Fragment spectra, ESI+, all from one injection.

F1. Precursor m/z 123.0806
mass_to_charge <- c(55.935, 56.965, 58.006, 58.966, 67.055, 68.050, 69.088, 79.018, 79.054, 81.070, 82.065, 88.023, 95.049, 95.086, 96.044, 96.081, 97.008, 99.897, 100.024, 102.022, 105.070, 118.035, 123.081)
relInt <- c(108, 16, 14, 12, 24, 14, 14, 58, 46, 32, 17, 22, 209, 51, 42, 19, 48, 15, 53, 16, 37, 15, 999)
Ion C8H11O+, likely [M+H]+ of C8H10O; structure open. Estimated probability 0.93. Retention time: 3 s.
Chance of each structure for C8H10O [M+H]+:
12% 4-Ethylphenol, CCc1ccc(O)cc1
7% 2-Ethylphenol, CCc1ccccc1O
6% 3-Ethylphenol, CCc1cccc(O)c1
3% 2-Phenylethanol, OCCc1ccccc1
3% 1-Phenylethanol, CC(O)c1ccccc1
69% other
Peak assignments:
67.055 C5H7+ (loss of C3H4O)
79.018 C5H3O+ (loss of C3H8)
79.054 C6H7+ (loss of C2H4O)
81.070 C6H9+ (loss of C2H2O)
95.049 C6H7O+ (loss of C2H4)
95.086 C7H11+ (loss of CO)
105.070 C8H9+ (loss of H2O)
123.081 C8H11O+ precursor

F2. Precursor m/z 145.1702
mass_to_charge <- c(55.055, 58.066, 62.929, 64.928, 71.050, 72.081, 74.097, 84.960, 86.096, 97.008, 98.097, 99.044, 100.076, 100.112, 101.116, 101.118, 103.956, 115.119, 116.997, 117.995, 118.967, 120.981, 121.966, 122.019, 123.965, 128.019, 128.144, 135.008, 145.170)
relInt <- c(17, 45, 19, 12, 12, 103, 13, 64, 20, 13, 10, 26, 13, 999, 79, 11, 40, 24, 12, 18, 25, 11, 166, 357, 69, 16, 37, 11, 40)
Ion C8H21N2+, likely [M+H]+ of C8H20N2; structure open. Likely class: Organonitrogen compounds. Estimated probability 0.92. Retention time: 4 s.
Chance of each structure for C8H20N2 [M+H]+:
17% N,N'-diethylbutane-1,4-diamine, CCNCCCCNCC
83% other
Peak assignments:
58.066 C3H8N+ (loss of C5H13N)
72.081 C4H10N+ (loss of C4H11N)
100.112 C6H14N+ (loss of C2H7N)
145.170 C8H21N2+ precursor

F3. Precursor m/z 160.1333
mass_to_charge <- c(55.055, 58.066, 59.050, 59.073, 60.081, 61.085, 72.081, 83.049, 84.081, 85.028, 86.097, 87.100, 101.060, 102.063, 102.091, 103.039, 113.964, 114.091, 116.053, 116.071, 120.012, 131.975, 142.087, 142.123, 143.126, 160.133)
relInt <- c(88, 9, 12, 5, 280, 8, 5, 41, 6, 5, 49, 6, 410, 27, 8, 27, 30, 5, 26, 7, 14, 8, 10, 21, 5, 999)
Composition C8H18NO2+; not identified further. Estimated probability 1.00. Retention time: 16 s.
Peak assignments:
55.055 C4H7+
60.081 C3H10N+
83.049 C5H7O+ (loss of C3H11NO)
86.097 C5H12N+ (loss of C3H6O2)
101.060 C5H9O2+ (loss of C3H9N)
142.123 C8H16NO+ (loss of H2O)
160.133 C8H18NO2+ precursor

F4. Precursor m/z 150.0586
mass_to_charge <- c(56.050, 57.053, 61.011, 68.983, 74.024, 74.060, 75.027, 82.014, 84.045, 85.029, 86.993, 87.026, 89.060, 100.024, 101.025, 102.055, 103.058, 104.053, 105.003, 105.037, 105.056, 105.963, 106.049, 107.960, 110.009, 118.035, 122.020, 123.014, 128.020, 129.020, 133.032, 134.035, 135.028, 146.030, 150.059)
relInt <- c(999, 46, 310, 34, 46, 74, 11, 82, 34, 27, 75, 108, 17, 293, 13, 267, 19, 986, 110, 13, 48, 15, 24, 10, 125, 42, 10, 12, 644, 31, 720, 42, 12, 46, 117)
Formula C5H11NO2S, ion [M+H]+. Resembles Methionine (CSCCC(N)C(=O)O) but not peak for peak; possibly an isomer. Retention time: 17 s.
Peak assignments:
56.050 C3H6N+ (loss of C2H6O2S)
61.011 C2H5S+ (loss of C3H7NO2)
74.024 C2H4NO2+ (loss of C3H8S)
74.060 C3H8NO+ (loss of C2H4OS)
84.045 C4H6NO+ (loss of CH6OS)
85.029 C4H5O2+ (loss of CH7NS)
87.026 C4H7S+ (loss of CH5NO2)
102.055 C4H8NO2+ (loss of CH4S)
104.053 C4H10NS+ (loss of CH2O2)
105.037 C4H9OS+ (loss of CH3NO)
133.032 C5H9O2S+ (loss of NH3)
150.059 C5H12NO2S+ precursor

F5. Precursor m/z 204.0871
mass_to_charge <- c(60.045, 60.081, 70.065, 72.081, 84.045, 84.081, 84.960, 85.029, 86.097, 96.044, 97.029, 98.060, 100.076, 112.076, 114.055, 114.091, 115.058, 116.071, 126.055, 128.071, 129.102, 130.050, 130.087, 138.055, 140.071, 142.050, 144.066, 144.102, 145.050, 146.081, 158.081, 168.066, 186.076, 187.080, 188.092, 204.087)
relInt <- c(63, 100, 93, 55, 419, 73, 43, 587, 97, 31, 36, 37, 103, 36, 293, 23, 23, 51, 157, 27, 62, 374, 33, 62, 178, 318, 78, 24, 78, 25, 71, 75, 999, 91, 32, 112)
Composition C8H14NO5+; not identified further. Likely class: Carboxylic acids and derivatives. Estimated probability 1.00. Retention time: 18 s.
Peak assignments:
60.045 C2H6NO+
60.081 C3H10N+
70.065 C4H8N+
72.081 C4H10N+
84.045 C4H6NO+
84.081 C5H10N+
85.029 C4H5O2+
86.097 C5H12N+
100.076 C5H10NO+
114.055 C5H8NO2+ (loss of C3H6O3)
116.071 C5H10NO2+ (loss of C3H4O3)
126.055 C6H8NO2+ (loss of C2H6O3)
130.050 C5H8NO3+ (loss of C3H6O2)
138.055 C7H8NO2+ (loss of CH6O3)
140.071 C7H10NO2+ (loss of CH2O2 + H2O)
142.050 C6H8NO3+ (loss of C2H6O2)
144.066 C6H10NO3+ (loss of C2H4O2)
145.050 C6H9O4+ (loss of C2H5NO)
158.081 C7H12NO3+ (loss of CH2O2)
168.066 C8H10NO3+ (loss of 2 H2O)
186.076 C8H12NO4+ (loss of H2O)
204.087 C8H14NO5+ precursor

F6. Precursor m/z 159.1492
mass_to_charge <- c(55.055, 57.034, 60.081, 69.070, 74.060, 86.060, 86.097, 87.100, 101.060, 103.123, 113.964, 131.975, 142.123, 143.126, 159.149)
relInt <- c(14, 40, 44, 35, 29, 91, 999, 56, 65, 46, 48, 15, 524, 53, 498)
[M+H]+ of C3:0 Cadaverine (C8H18N2O); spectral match. CCC(=O)NCCCCCN. Retention time: 19 s.
Peak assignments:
57.034 C3H5O+
60.081 C3H10N+ (loss of C5H9NO)
69.070 C5H9+ (loss of C3H10N2O)
74.060 C3H8NO+ (loss of C5H11N)
86.060 C4H8NO+ (piece *CNC(=O)CC)
86.097 C5H12N+ (piece *CCCCCN)
103.123 C5H15N2+ (piece *NCCCCCN)
142.123 C8H16NO+ (loss of NH3)
159.149 C8H19N2O+ precursor

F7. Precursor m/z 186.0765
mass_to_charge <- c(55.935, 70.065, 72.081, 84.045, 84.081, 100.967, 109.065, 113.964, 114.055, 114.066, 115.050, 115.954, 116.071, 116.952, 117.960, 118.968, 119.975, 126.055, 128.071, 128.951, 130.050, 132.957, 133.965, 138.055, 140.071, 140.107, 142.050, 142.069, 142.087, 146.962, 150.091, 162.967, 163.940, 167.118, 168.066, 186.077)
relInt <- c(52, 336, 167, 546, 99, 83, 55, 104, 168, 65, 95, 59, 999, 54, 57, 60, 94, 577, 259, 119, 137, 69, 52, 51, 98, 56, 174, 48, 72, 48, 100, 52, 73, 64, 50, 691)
Composition C8H12NO4+; not identified further. Likely class: Carboxylic acids and derivatives. Estimated probability 0.91. Retention time: 20 s.
Chance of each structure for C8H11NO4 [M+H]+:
10% 1-(2-oxopropanoyl)pyrrolidine-2-carboxylic acid, CC(=O)C(=O)N1CCCC1C(=O)O
90% other
Peak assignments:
70.065 C4H8N+
72.081 C4H10N+
84.045 C4H6NO+
84.081 C5H10N+
109.065 C7H9O+ (loss of CH3NO3)
114.055 C5H8NO2+ (loss of C3H4O2)
116.071 C5H10NO2+ (loss of C3H2O2)
126.055 C6H8NO2+ (loss of C2H4O2)
128.071 C6H10NO2+ (loss of C2H2O2)
130.050 C5H8NO3+ (loss of C3H4O)
138.055 C7H8NO2+ (loss of CH4O2)
140.071 C7H10NO2+ (loss of CH2O2)
142.050 C6H8NO3+ (loss of C2H4O)
142.087 C7H12NO2+ (loss of CO2)
168.066 C8H10NO3+ (loss of H2O)
186.077 C8H12NO4+ precursor

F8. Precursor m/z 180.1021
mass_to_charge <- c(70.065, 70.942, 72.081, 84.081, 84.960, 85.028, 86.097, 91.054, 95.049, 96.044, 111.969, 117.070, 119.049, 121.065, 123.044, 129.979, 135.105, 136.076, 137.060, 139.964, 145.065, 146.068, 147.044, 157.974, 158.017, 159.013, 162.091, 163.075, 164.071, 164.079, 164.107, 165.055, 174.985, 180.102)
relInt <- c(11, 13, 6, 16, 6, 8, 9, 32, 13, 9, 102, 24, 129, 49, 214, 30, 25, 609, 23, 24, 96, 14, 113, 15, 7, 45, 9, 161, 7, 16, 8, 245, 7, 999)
Composition C10H14NO2+; not identified further. Estimated probability 1.00. Retention time: 21 s.
Chance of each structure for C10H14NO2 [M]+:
18% carboxybutylpyridinium, O=C(O)CCCC[n+]1ccccc1
82% other
Peak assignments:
91.054 C7H7+ (loss of C3H7NO2)
119.049 C8H7O+ (loss of C2H7NO)
121.065 C8H9O+ (loss of C2H5NO)
123.044 C7H7O2+ (loss of C3H7N)
136.076 C8H10NO+ (loss of C2H4O)
145.065 C10H9O+ (loss of H2O + NH3)
163.075 C10H11O2+ (loss of NH3)
180.102 C10H14NO2+ precursor

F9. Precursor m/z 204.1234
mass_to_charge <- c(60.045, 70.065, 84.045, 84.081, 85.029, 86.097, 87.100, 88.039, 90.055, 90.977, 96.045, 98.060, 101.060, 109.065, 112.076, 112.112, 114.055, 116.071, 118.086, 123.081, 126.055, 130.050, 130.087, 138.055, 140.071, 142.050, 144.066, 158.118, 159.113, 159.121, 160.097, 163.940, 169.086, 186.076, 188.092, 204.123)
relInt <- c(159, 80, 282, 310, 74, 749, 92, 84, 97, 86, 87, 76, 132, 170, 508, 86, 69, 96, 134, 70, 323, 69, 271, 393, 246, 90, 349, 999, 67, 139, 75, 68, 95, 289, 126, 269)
Composition C9H18NO4+; not identified further. Estimated probability 1.00. Retention time: 25 s.
Peak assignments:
60.045 C2H6NO+
70.065 C4H8N+
84.045 C4H6NO+
84.081 C5H10N+
85.029 C4H5O2+
86.097 C5H12N+
88.039 C3H6NO2+
90.055 C3H8NO2+
96.045 C5H6NO+
98.060 C5H8NO+
101.060 C5H9O2+
109.065 C7H9O+ (loss of C2H9NO3)
112.076 C6H10NO+ (loss of C3H8O3)
112.112 C7H14N+ (loss of C2H4O4)
114.055 C5H8NO2+ (loss of C4H10O2)
116.071 C5H10NO2+ (loss of C4H8O2)
118.086 C5H12NO2+ (loss of C4H6O2)
123.081 C8H11O+ (loss of CH7NO3)
126.055 C6H8NO2+ (loss of C3H10O2)
130.050 C5H8NO3+ (loss of C4H10O)
130.087 C6H12NO2+ (loss of C3H6O2)
138.055 C7H8NO2+ (loss of C2H10O2)
140.071 C7H10NO2+ (loss of C2H8O2)
142.050 C6H8NO3+ (loss of C3H10O)
144.066 C6H10NO3+ (loss of C3H8O)
158.118 C8H16NO2+ (loss of CH2O2)
160.097 C7H14NO3+ (loss of C2H4O)
169.086 C9H13O3+ (loss of H2O + NH3)
188.092 C8H14NO4+ (loss of CH4)
204.123 C9H18NO4+ precursor

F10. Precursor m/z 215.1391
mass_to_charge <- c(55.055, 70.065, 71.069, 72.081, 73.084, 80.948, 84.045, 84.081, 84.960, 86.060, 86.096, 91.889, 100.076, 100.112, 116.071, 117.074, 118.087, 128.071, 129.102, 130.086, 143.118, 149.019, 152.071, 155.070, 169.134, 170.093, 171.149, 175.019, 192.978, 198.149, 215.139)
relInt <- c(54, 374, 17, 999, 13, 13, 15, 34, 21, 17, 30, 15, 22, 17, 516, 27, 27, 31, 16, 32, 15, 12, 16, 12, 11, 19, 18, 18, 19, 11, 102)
[M+H]+, C10H18N2O3, CC(C)C(N)C(=O)N1CCCC1C(=O)O, Valylproline [level 2]. Retention time: 25 s.
Peak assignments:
55.055 C4H7+
70.065 C4H8N+ pyrrolinium (proline/pyrrolidine immonium)
72.081 C4H10N+ valine immonium
84.045 C4H6NO+
84.081 C5H10N+
86.096 C5H12N+
116.071 C5H10NO2+ (piece *N1CCCC1C(=O)O)
118.087 C5H12NO2+ (loss of C5H7NO)
129.102 C6H13N2O+ (loss of C4H6O2)
130.086 C6H12NO2+ (loss of C4H7NO)
152.071 C8H10NO2+ (loss of C2H9NO)
215.139 C10H19N2O3+ precursor

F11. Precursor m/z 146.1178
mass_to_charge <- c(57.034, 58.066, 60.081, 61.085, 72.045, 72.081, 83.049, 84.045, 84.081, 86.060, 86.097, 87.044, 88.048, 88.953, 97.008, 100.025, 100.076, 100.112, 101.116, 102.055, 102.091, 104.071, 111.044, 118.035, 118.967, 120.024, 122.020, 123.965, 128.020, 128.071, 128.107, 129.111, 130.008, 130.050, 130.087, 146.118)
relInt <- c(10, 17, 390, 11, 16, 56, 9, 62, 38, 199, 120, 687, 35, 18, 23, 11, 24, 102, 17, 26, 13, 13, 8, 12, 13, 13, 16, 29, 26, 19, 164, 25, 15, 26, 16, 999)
Composition C7H16NO2+; not identified further. Estimated probability 1.00. Retention time: 26 s.
Peak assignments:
60.081 C3H10N+ (loss of C4H6O2)
72.081 C4H10N+ (loss of C3H6O2)
84.045 C4H6NO+ (loss of C3H10O)
84.081 C5H10N+ (loss of C2H6O2)
86.060 C4H8NO+ (loss of C3H8O)
86.097 C5H12N+ (loss of C2H4O2)
87.044 C4H7O2+ (loss of C3H9N)
100.112 C6H14N+ (loss of CH2O2)
128.107 C7H14NO+ (loss of H2O)
146.118 C7H16NO2+ precursor

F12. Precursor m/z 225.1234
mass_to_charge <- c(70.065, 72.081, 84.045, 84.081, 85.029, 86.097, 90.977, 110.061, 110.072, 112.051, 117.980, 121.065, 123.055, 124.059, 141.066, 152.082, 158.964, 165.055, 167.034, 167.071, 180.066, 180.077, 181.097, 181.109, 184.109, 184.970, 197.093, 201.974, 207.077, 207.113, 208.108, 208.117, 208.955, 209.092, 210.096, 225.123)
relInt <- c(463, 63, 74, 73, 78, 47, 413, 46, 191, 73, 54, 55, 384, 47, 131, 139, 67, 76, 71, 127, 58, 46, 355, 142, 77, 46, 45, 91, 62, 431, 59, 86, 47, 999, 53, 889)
Composition C11H17N2O3+; not identified further. Estimated probability 0.99. Retention time: 27 s.
Peak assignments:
70.065 C4H8N+
72.081 C4H10N+
84.045 C4H6NO+
84.081 C5H10N+
85.029 C4H5O2+
86.097 C5H12N+
110.061 C6H8NO+
121.065 C8H9O+
123.055 C6H7N2O+
141.066 C6H9N2O2+ (loss of C5H8O)
165.055 C9H9O3+ (loss of C2H8N2)
167.071 C9H11O3+ (loss of C2H6N2)
180.066 C9H10NO3+ (loss of C2H7N)
181.097 C9H13N2O2+ (loss of C2H4O)
181.109 C10H15NO2+•
197.093 C9H13N2O3+ (loss of C2H4)
207.113 C11H15N2O2+ (loss of H2O)
209.092 C10H13N2O3+ (loss of CH4)
225.123 C11H17N2O3+ precursor

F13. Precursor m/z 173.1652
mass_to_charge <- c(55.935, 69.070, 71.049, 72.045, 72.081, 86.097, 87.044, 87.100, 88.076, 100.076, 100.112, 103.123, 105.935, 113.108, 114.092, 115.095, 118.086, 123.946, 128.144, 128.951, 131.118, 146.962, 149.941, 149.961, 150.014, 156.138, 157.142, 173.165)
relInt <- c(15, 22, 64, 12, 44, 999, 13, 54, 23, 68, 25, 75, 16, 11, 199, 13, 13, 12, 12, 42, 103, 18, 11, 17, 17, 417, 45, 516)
Ion C9H21N2O+, likely [M+H]+ of C9H20N2O; structure open. Estimated probability 0.99. Retention time: 28 s.
Chance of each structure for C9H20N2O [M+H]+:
10% N-(5-aminopentyl)butanamide, CCCC(=O)NCCCCCN (in silico)
9% N-(5-aminopentyl)-2-methylpropanamide, CC(C)C(=O)NCCCCCN
81% other
Peak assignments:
71.049 C4H7O+
72.081 C4H10N+
86.097 C5H12N+ (loss of C4H9NO)
100.076 C5H10NO+ (loss of C4H11N)
103.123 C5H15N2+ (loss of C4H6O)
114.092 C6H12NO+ (loss of C3H9N)
131.118 C6H15N2O+ (loss of C3H6)
156.138 C9H18NO+ (loss of NH3)
173.165 C9H21N2O+ precursor

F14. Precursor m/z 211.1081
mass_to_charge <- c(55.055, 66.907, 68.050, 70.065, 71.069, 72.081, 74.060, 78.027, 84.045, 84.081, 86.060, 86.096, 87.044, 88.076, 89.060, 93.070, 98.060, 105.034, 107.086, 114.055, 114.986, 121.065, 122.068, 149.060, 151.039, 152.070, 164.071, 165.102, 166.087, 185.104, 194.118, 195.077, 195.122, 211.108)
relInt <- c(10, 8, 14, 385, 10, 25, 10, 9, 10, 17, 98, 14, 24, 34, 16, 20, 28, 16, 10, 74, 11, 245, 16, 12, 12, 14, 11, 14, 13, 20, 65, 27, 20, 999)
Ion C10H15N2O3+, likely [M+H]+ of C10H14N2O3; structure open. Estimated probability 0.95. Retention time: 29 s.
Chance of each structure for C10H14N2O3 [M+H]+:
45% Cyclic-Pro-hyp, O=C1C2CC(O)CN2C(=O)C2CCCN12
6% C=CCC1C(=O)N2CCCC2C(=O)N1O
4% O=C1C2C(O)CCN2C(=O)C2CCCN12 (in silico)
45% other
Peak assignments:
70.065 C4H8N+
72.081 C4H10N+
84.081 C5H10N+
86.060 C4H8NO+
87.044 C4H7O2+
88.076 C4H10NO+
89.060 C4H9O2+
93.070 C7H9+
98.060 C5H8NO+
105.034 C7H5O+
114.055 C5H8NO2+ (loss of C5H7NO)
121.065 C8H9O+ (loss of C2H6N2O2)
195.077 C9H11N2O3+ (loss of CH4)
211.108 C10H15N2O3+ precursor

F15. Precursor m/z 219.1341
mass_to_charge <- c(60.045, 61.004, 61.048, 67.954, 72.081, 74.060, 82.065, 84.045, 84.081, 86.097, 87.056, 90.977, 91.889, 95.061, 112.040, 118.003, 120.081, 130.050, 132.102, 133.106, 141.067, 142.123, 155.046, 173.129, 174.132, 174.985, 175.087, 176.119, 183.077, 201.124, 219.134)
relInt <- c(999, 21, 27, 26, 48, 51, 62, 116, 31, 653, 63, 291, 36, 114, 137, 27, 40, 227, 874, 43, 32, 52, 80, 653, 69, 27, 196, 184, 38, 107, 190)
Level 3: C9H18N2O4 | [M+H]+ | Serylleucine or isomer | CC(C)CC(NC(=O)C(N)CO)C(=O)O Alternative with the same formula: Ser-Ile (CCC(C)C(NC(=O)C(N)CO)C(=O)O). Retention time: 32 s.
Peak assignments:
60.045 C2H6NO+
72.081 C4H10N+
74.060 C3H8NO+
84.081 C5H10N+
86.097 C5H12N+
87.056 C3H7N2O+
132.102 C6H14NO2+ (loss of C3H5NO2)
173.129 C8H17N2O2+ (loss of CH2O2)
201.124 C9H17N2O3+ (loss of H2O)
219.134 C9H19N2O4+ precursor

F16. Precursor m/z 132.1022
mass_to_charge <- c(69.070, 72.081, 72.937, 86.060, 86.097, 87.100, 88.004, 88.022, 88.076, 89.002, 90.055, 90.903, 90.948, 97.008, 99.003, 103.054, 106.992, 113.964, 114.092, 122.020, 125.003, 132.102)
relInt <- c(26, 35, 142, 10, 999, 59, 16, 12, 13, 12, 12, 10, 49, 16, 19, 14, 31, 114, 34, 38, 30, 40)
Ion C6H14NO2+, likely [M+H]+ of C6H13NO2; structure open. Estimated probability 0.99. Retention time: 34 s.
Chance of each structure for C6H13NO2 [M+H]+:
15% Leucine, CC(C)CC(N)C(=O)O
12% Isoleucine, CCC(C)C(N)C(=O)O
5% Norleucine, CCCCC(N)C(=O)O
68% other
Peak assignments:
86.097 C5H12N+ (loss of CH2O2)
132.102 C6H14NO2+ precursor

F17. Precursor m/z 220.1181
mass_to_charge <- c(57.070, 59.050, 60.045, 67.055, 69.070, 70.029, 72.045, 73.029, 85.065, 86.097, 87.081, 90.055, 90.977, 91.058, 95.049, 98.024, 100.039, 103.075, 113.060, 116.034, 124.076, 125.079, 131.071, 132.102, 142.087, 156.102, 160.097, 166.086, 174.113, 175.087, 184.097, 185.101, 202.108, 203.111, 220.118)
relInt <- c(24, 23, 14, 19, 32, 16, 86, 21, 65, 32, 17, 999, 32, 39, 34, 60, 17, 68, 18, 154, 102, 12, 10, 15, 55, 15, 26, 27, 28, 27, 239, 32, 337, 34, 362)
[M+H]+ of pantothenic acid (C9H17NO5); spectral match. CC(C)(CO)C(O)C(=O)NCCC(=O)O Isomers are not excluded. Retention time: 35 s.
Peak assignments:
57.070 C4H9+
59.050 C3H7O+
67.055 C5H7+
69.070 C5H9+
70.029 C3H4NO+
72.045 C3H6NO+
73.029 C3H5O2+
85.065 C5H9O+
86.097 C5H12N+
87.081 C5H11O+
90.055 C3H8NO2+
95.049 C6H7O+
98.024 C4H4NO2+
100.039 C4H6NO2+
103.075 C5H11O2+ (piece *C(O)C(C)(C)CO)
113.060 C6H9O2+
116.034 C4H6NO3+ (piece *C(=O)NCCC(=O)O)
124.076 C7H10NO+ (loss of C2H8O4)
131.071 C6H11O3+ (piece *C(=O)C(O)C(C)(C)CO)
142.087 C7H12NO2+ (loss of C2H6O3)
156.102 C8H14NO2+ (loss of CH2O2 + H2O)
160.097 C7H14NO3+ (piece *CNC(=O)C(O)C(C)(C)CO)
166.086 C9H12NO2+ (loss of 3 H2O)
174.113 C8H16NO3+ (loss of CH2O2)
184.097 C9H14NO3+ (loss of 2 H2O)
202.108 C9H16NO4+ (loss of H2O)
220.118 C9H18NO5+ precursor

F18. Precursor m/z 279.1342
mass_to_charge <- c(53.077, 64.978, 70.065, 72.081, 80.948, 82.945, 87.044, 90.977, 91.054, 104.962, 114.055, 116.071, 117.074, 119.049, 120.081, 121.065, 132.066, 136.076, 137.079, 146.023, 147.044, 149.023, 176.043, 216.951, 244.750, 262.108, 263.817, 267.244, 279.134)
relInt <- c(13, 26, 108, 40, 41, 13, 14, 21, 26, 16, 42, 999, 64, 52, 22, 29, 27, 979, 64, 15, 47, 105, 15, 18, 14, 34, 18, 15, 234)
Neutral formula C14H18N2O4 ([M+H]+); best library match tyrosyl-proline, SMILES NC(Cc1ccc(O)cc1)C(=O)N1CCCC1C(=O)O. Retention time: 40 s.
Peak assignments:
70.065 C4H8N+ pyrrolinium (proline/pyrrolidine immonium)
72.081 C4H10N+
91.054 C7H7+ benzyl/tropylium
114.055 C5H8NO2+ (piece *N1CCCC1C(=O)O)
116.071 C5H10NO2+ (piece *N1CCCC1C(=O)O)
119.049 C8H7O+
120.081 C8H10N+ phenylalanine immonium
121.065 C8H9O+
136.076 C8H10NO+ tyrosine immonium
147.044 C9H7O2+
149.023 C8H5O3+
262.108 C14H16NO4+ (loss of NH3)
279.134 C14H19N2O4+ precursor
